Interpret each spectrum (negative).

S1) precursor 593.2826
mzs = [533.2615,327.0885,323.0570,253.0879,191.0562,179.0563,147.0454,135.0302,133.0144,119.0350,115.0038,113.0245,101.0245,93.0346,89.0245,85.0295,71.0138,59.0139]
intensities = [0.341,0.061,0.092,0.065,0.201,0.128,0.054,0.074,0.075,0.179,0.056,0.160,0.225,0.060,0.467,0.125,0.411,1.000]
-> Composition C27H45O14-; not identified further. (p = 0.95). CE 27.5.
Peaks: 59.0139 C2H3O2-; 71.0138 C3H3O2-; 85.0295 C4H5O2-; 89.0245 C3H5O3-; 93.0346 C6H5O-; 101.0245 C4H5O3-; 113.0245 C5H5O3-; 115.0038 C4H3O4-; 119.0350 C4H7O4-; 133.0144 C4H5O5-; 135.0302 C4H7O5-; 147.0454 C9H7O2-; 179.0563 C6H11O6-; 191.0562 C7H11O6-; 253.0879 C16H13O3-; 323.0570 C18H11O6-; 533.2615 C25H41O12- loss of C2H4O2

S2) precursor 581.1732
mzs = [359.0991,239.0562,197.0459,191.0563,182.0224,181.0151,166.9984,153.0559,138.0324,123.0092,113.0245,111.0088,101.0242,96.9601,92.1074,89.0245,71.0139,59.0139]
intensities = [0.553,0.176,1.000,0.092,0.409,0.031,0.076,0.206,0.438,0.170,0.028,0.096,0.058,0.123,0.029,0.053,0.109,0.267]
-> C23H33O17-; most likely C21H30O15 as [M+CH3COO]-. No structure assigned. Likely class: Tannins. (p = 0.97). CE 27.5.
Structure candidates for C21H30O15 [M+CH3COO]-, most likely first: COc1cc(C(=O)OCC2OC(OC3(CO)OC(CO)C(O)C3O)C(O)C(O)C2O)cc(OC)c1O (6%); COc1cc(C(=O)OCC2OC(O)C(O)C(O)C2O)cc(OC)c1OC1OC(CO)C(O)C(O)C1O (in silico) (4%); something else (90%)
Peaks: 59.0139 C2H3O2-; 71.0139 C3H3O2-; 89.0245 C3H5O3-; 101.0242 C4H5O3-; 111.0088 C5H3O3-; 138.0324 C7H6O3-•; 153.0559 C8H9O3-; 182.0224 C8H6O5-•; 191.0563 C7H11O6-; 197.0459 C9H9O5-; 239.0562 C11H11O6-; 359.0991 C15H19O10-

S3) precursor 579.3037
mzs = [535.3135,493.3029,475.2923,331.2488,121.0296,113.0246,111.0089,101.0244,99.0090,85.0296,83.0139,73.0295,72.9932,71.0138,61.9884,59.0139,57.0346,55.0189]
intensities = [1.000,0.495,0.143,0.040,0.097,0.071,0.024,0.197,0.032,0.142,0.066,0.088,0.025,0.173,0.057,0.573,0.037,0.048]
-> C27H47O13-; most likely C27H48O13 as [M-H]-. No structure assigned. (p = 0.97). CE 27.5.
Peaks: 55.0189 C3H3O-; 59.0139 C2H3O2-; 71.0138 C3H3O2-; 73.0295 C3H5O2-; 83.0139 C4H3O2-; 85.0296 C4H5O2-; 101.0244 C4H5O3-; 113.0246 C5H5O3-; 121.0296 C7H5O2-; 331.2488 C18H35O5-; 475.2923 C24H43O9- loss of C3H4O4; 493.3029 C24H45O10- loss of C3H2O3; 535.3135 C26H47O11- loss of CO2

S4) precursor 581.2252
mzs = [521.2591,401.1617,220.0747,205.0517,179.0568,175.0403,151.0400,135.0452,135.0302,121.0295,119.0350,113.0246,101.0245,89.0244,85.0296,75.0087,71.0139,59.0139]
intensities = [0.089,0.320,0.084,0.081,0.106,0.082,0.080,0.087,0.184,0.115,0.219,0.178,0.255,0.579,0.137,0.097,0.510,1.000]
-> C28H37O13-; most likely C28H38O13 as [M-H]-. No structure assigned. (p = 0.97). CE 27.5.
Structure candidates for C28H38O13 [M-H]-, most likely first: Lyoniresinol 9'-glucoside, COc1cc(C2c3c(cc(OC)c(O)c3OC)CC(CO)C2COC2OC(CO)C(O)C(O)C2O)cc(OC)c1O (8%); Lyoniresinol 9-glucoside, COc1cc(C2c3c(cc(OC)c(O)c3OC)CC(COC3OC(CO)C(O)C(O)C3O)C2CO)cc(OC)c1O (3%); COc1cc(CC2COC(c3cc(OC)c(O)c(OC)c3)C2COC2OC(CO)C(O)C(O)C2O)cc(OC)c1O (3%); something else (86%)
Peaks: 59.0139 C2H3O2-; 71.0139 C3H3O2-; 75.0087 C2H3O3-; 85.0296 C4H5O2-; 89.0244 C3H5O3-; 101.0245 C4H5O3-; 113.0246 C5H5O3-; 119.0350 C4H7O4-; 121.0295 C7H5O2-; 135.0302 C4H7O5-; 135.0452 C8H7O2-; 151.0400 C8H7O3-; 175.0403 C10H7O3-; 179.0568 C6H11O6-; 205.0517 C11H9O4-; 401.1617 C22H25O7- loss of C6H12O6

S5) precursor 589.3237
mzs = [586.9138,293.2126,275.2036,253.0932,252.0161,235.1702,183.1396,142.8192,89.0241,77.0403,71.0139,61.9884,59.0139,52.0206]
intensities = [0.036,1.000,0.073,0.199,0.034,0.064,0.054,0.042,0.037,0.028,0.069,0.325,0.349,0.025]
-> Composition C29H49O12-; not identified further. (p = 0.97). CE 27.5.
Peaks: 59.0139 C2H3O2-; 71.0139 C3H3O2-; 183.1396 C11H19O2-; 235.1702 C15H23O2-; 253.0932 C9H17O8-; 293.2126 C18H29O3-

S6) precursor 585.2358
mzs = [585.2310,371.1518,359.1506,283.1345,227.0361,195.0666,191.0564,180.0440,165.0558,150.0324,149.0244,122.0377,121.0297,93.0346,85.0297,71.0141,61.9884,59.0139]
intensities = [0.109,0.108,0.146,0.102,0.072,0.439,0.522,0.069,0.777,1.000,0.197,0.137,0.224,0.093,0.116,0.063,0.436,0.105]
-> Composition C31H37O11-; not identified further. (p = 0.98). CE 27.5.
Peaks: 59.0139 C2H3O2-; 71.0141 C3H3O2-; 85.0297 C4H5O2-; 93.0346 C6H5O-; 121.0297 C7H5O2-; 122.0377 C7H6O2-•; 149.0244 C8H5O3-; 150.0324 C8H6O3-•; 165.0558 C9H9O3-; 191.0564 C7H11O6-; 195.0666 C10H11O4-; 227.0361 C13H7O4-; 283.1345 C18H19O3-; 359.1506 C20H23O6-; 371.1518 C21H23O6-; 585.2310 C31H37O11- (precursor)

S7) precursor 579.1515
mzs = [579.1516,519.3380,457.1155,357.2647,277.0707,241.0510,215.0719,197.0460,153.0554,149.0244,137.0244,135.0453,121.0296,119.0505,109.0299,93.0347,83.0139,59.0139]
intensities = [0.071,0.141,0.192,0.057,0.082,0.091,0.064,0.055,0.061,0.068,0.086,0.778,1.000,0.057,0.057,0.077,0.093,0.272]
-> C30H27O12-; most likely C30H28O12 as [M-H]-. No structure assigned. (p = 0.96). CE 27.5.
Peaks: 59.0139 C2H3O2-; 83.0139 C4H3O2-; 93.0347 C6H5O-; 109.0299 C6H5O2-; 119.0505 C8H7O-; 121.0296 C7H5O2-; 135.0453 C8H7O2-; 137.0244 C7H5O3-; 149.0244 C8H5O3-; 153.0554 C8H9O3-; 197.0460 C9H9O5-; 215.0719 C13H11O3-; 241.0510 C14H9O4-; 457.1155 C23H21O10- loss of C7H6O2; 579.1516 C30H27O12- (precursor)

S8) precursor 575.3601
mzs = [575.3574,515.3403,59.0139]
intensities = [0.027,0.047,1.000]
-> Composition C33H51O8-; not identified further. (p = 0.98). CE 27.5.
Peaks: 59.0139 C2H3O2-; 515.3403 C31H47O6- loss of C2H4O2; 575.3574 C33H51O8- (precursor)

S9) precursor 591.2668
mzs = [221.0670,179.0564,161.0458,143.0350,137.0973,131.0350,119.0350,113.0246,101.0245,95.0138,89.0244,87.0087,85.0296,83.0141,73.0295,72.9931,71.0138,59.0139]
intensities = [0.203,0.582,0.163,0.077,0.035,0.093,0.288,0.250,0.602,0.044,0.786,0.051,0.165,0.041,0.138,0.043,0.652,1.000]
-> C27H43O14-; most likely C27H44O14 as [M-H]-. No structure assigned. (p = 0.96). CE 27.5.
Peaks: 59.0139 C2H3O2-; 71.0138 C3H3O2-; 72.9931 C2HO3-; 73.0295 C3H5O2-; 83.0141 C4H3O2-; 85.0296 C4H5O2-; 87.0087 C3H3O3-; 89.0244 C3H5O3-; 95.0138 C5H3O2-; 101.0245 C4H5O3-; 113.0246 C5H5O3-; 119.0350 C4H7O4-; 131.0350 C5H7O4-; 143.0350 C6H7O4-; 161.0458 C6H9O5-; 179.0564 C6H11O6-; 221.0670 C8H13O7-

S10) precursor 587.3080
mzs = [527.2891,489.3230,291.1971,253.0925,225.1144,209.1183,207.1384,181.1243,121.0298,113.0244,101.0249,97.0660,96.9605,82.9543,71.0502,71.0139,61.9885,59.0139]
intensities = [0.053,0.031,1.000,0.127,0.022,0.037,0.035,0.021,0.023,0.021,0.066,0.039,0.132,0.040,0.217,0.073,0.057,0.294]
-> Composition C29H47O12-; not identified further. (p = 0.97). CE 27.5.
Peaks: 59.0139 C2H3O2-; 71.0139 C3H3O2-; 71.0502 C4H7O-; 101.0249 C4H5O3-; 253.0925 C9H17O8-; 291.1971 C18H27O3-

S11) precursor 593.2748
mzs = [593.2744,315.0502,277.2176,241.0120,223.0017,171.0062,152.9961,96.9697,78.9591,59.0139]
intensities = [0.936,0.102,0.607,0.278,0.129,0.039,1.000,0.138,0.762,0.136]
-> lysophosphatidylinositol; LPI 18:3; C27H47O12P; [M-H]-. The chain is known only by its carbons and double bonds. CE 27.5.
Peaks: 59.0139 C2H3O2-; 78.9591 O3P-; 96.9697 H2O4P-; 152.9961 C3H6O5P-; 223.0017 C6H8O7P-; 241.0120 C6H10O8P-; 277.2176 C18H29O2-; 593.2744 C27H46O12P- (precursor)

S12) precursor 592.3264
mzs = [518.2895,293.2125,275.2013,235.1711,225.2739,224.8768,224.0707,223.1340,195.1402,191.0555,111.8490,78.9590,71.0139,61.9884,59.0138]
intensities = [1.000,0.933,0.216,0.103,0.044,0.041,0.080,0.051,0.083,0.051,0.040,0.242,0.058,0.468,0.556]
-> Composition C28H51NO10P-; not identified further. Likely class: Glycerophospholipids. (p = 0.97). CE 27.5.
Peaks: 59.0138 C2H3O2-; 71.0139 C3H3O2-; 78.9590 O3P-; 191.0555 C7H11O6-; 195.1402 C12H19O2-; 223.1340 C13H19O3-; 235.1711 C15H23O2-; 275.2013 C18H27O2-; 293.2125 C18H29O3-; 518.2895 C25H45NO8P- loss of C3H6O2

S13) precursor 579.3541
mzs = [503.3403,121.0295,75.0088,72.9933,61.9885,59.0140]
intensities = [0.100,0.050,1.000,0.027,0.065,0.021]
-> Composition C32H51O9-; not identified further. (p = 0.94). CE 27.5.
Peaks: 75.0088 C2H3O3-; 121.0295 C7H5O2-; 503.3403 C30H47O6- loss of C2H4O3

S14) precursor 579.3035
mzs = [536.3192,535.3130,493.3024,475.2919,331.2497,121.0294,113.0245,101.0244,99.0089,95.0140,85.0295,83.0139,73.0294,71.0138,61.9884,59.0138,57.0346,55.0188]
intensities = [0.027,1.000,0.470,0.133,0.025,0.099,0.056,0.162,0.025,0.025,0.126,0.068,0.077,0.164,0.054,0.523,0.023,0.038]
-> C27H47O13-; most likely C27H48O13 as [M-H]-. No structure assigned. (p = 0.97). CE 27.5.
Peaks: 59.0138 C2H3O2-; 71.0138 C3H3O2-; 73.0294 C3H5O2-; 83.0139 C4H3O2-; 85.0295 C4H5O2-; 101.0244 C4H5O3-; 113.0245 C5H5O3-; 121.0294 C7H5O2-; 475.2919 C24H43O9- loss of C3H4O4; 493.3024 C24H45O10- loss of C3H2O3; 535.3130 C26H47O11- loss of CO2

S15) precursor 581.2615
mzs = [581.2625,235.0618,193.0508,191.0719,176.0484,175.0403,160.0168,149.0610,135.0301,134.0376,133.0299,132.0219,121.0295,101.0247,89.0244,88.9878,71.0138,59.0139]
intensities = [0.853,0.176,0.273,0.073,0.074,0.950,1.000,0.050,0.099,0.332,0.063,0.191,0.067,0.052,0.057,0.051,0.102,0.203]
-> C29H41O12-; most likely C29H42O12 as [M-H]-. No structure assigned. (p = 0.95). CE 27.5.
Peaks: 59.0139 C2H3O2-; 71.0138 C3H3O2-; 88.9878 C2HO4-; 89.0244 C3H5O3-; 101.0247 C4H5O3-; 121.0295 C7H5O2-; 133.0299 C8H5O2-; 134.0376 C8H6O2-•; 135.0301 C4H7O5-; 149.0610 C9H9O2-; 175.0403 C10H7O3-; 191.0719 C11H11O3-; 193.0508 C10H9O4-; 235.0618 C12H11O5-; 581.2625 C29H41O12- (precursor)

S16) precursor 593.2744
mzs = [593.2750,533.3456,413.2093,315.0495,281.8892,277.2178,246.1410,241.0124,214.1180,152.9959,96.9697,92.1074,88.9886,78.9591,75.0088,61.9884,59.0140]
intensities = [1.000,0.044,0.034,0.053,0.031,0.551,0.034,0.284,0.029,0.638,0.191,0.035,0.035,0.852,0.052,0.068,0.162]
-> Fragments are those of a lysophosphatidylinositol. Mass fits LPI 18:3, C27H47O12P, as [M-H]-. The chain is known only by its carbons and double bonds. CE 27.5.
Peaks: 59.0140 C2H3O2-; 75.0088 C2H3O3-; 78.9591 O3P-; 88.9886 C2HO4-; 96.9697 H2O4P-; 152.9959 C3H6O5P-; 241.0124 C6H10O8P-; 277.2178 C18H29O2-; 315.0495 C9H16O10P-; 593.2750 C27H46O12P- (precursor)

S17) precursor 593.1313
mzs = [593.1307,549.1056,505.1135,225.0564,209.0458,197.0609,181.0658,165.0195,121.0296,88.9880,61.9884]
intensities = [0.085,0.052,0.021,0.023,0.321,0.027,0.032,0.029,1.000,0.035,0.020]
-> C30H25O13-; most likely C30H26O13 as [M-H]-. No structure assigned. (p = 0.93). CE 27.5.
Structure candidates for C30H26O13 [M-H]-, most likely first: O=C(O)c1ccc(C(=O)OCCOC(=O)c2ccc(C(=O)OCCOC(=O)c3ccc(C(=O)OCCO)cc3)cc2)cc1 (29%); something else (71%)
Peaks: 121.0296 C7H5O2-; 209.0458 C10H9O5-; 549.1056 C28H21O12- loss of C2H4O; 593.1307 C30H25O13- (precursor)

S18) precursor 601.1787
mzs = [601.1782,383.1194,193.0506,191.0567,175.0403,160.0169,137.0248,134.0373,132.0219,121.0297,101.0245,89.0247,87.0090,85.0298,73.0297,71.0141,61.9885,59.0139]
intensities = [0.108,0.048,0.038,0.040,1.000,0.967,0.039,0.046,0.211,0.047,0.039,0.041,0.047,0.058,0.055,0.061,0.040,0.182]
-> C26H33O16-; most likely C26H34O16 as [M-H]-. No structure assigned. Likely class: Cinnamic acids and derivatives. (p = 0.99). CE 27.5.
Peaks: 59.0139 C2H3O2-; 71.0141 C3H3O2-; 73.0297 C3H5O2-; 85.0298 C4H5O2-; 87.0090 C3H3O3-; 89.0247 C3H5O3-; 121.0297 C7H5O2-; 175.0403 C10H7O3-; 191.0567 C7H11O6-; 383.1194 C14H23O12-; 601.1782 C26H33O16- (precursor)

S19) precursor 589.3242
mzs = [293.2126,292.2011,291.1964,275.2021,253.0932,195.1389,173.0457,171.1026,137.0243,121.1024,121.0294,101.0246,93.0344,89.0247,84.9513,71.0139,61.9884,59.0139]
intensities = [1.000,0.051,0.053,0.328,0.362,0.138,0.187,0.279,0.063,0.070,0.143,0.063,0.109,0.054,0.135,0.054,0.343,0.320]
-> Composition C29H49O12-; not identified further. (p = 0.97). CE 27.5.
Peaks: 59.0139 C2H3O2-; 71.0139 C3H3O2-; 89.0247 C3H5O3-; 93.0344 C6H5O-; 101.0246 C4H5O3-; 121.0294 C7H5O2-; 121.1024 C9H13-; 137.0243 C7H5O3-; 171.1026 C9H15O3-; 173.0457 C7H9O5-; 195.1389 C12H19O2-; 253.0932 C9H17O8-; 275.2021 C18H27O2-; 291.1964 C18H27O3-; 293.2126 C18H29O3-

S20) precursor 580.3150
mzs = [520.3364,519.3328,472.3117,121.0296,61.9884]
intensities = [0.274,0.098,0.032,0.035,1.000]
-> Not annotated. CE 27.5.

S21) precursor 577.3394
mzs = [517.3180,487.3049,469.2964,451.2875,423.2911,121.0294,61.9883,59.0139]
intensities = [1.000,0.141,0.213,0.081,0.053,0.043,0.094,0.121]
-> Composition C32H49O9-; not identified further. (p = 0.91). CE 27.5.
Peaks: 59.0139 C2H3O2-; 121.0294 C7H5O2-; 423.2911 C28H39O3- loss of C4H10O6; 451.2875 C29H39O4- loss of C3H10O5; 469.2964 C29H41O5- loss of C3H8O4; 517.3180 C30H45O7- loss of C2H4O2

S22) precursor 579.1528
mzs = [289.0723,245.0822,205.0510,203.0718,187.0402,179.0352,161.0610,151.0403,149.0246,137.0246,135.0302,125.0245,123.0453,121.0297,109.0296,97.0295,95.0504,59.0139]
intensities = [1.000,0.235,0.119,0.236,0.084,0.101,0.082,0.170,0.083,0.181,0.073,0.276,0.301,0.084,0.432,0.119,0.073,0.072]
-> Composition C30H27O12-; not identified further. (p = 1.00). CE 27.5.
Peaks: 59.0139 C2H3O2-; 95.0504 C6H7O-; 97.0295 C5H5O2-; 109.0296 C6H5O2-; 121.0297 C7H5O2-; 123.0453 C7H7O2-; 125.0245 C6H5O3-; 135.0302 C4H7O5-; 137.0246 C7H5O3-; 149.0246 C8H5O3-; 151.0403 C8H7O3-; 161.0610 C10H9O2-; 179.0352 C9H7O4-; 187.0402 C11H7O3-; 203.0718 C12H11O3-; 205.0510 C11H9O4-; 245.0822 C14H13O4-; 289.0723 C15H13O6-

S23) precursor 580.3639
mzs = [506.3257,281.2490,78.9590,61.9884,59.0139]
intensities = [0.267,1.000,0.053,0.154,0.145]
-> Composition C28H55NO9P-; not identified further. Likely class: Glycerophospholipids. (p = 1.00). CE 27.5.
Peaks: 59.0139 C2H3O2-; 78.9590 O3P-; 281.2490 C18H33O2-; 506.3257 C25H49NO7P- loss of C3H6O2

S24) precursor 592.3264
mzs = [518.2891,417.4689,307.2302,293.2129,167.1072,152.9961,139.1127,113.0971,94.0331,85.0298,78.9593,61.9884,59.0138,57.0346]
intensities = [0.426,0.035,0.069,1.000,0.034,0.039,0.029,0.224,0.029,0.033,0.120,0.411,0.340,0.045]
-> Composition C28H51NO10P-; not identified further. Likely class: Glycerophospholipids. (p = 0.97). CE 27.5.
Peaks: 57.0346 C3H5O-; 59.0138 C2H3O2-; 78.9593 O3P-; 113.0971 C7H13O-; 293.2129 C18H29O3-; 518.2891 C25H45NO8P- loss of C3H6O2

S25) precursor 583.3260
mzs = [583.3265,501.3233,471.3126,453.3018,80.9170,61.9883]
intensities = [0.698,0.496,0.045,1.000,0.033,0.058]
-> Not annotated. CE 27.5.

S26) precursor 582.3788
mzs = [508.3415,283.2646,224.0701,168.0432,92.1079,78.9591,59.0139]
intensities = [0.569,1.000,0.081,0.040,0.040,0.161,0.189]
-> [M+CH3COO]- of LPC 18:0, C26H54NO7P; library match, given at the level the spectrum supports. Branching and the place of the chain on the backbone are not determined. Class: lysophosphatidylcholine. CE 27.5.
Peaks: 78.9591 O3P-; 168.0432 C4H11NO4P-; 224.0701 C7H15NO5P-; 283.2646 C18H35O2-; 508.3415 C25H51NO7P- loss of C3H6O2

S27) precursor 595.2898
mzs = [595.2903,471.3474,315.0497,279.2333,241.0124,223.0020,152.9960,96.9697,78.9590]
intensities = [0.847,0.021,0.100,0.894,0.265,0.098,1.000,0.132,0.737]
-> Lipid: LPI 18:2 (C27H49O12P, [M-H]-). CE 27.5.
Peaks: 78.9590 O3P-; 96.9697 H2O4P-; 152.9960 C3H6O5P-; 223.0020 C6H8O7P-; 241.0124 C6H10O8P-; 279.2333 C18H31O2-; 315.0497 C9H16O10P-; 595.2903 C27H48O12P- (precursor)

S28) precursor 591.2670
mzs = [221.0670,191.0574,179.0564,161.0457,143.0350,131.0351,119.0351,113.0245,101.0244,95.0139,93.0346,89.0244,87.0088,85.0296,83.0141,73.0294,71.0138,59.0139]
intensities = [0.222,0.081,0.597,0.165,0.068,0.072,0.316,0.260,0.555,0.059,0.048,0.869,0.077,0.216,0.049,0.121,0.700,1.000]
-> C27H43O14-; most likely C27H44O14 as [M-H]-. No structure assigned. (p = 0.95). CE 27.5.
Peaks: 59.0139 C2H3O2-; 71.0138 C3H3O2-; 73.0294 C3H5O2-; 83.0141 C4H3O2-; 85.0296 C4H5O2-; 87.0088 C3H3O3-; 89.0244 C3H5O3-; 93.0346 C6H5O-; 95.0139 C5H3O2-; 101.0244 C4H5O3-; 113.0245 C5H5O3-; 119.0351 C4H7O4-; 131.0351 C5H7O4-; 143.0350 C6H7O4-; 161.0457 C6H9O5-; 179.0564 C6H11O6-; 221.0670 C8H13O7-

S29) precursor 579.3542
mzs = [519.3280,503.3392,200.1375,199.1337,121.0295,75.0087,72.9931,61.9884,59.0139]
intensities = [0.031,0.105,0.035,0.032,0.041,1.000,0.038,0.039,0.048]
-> Composition C32H51O9-; not identified further. (p = 0.94). CE 27.5.
Peaks: 59.0139 C2H3O2-; 75.0087 C2H3O3-; 121.0295 C7H5O2-; 503.3392 C30H47O6- loss of C2H4O3

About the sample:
Organism listed for the study: Prunus persica
Mass spectrometer: Q Exactive
Data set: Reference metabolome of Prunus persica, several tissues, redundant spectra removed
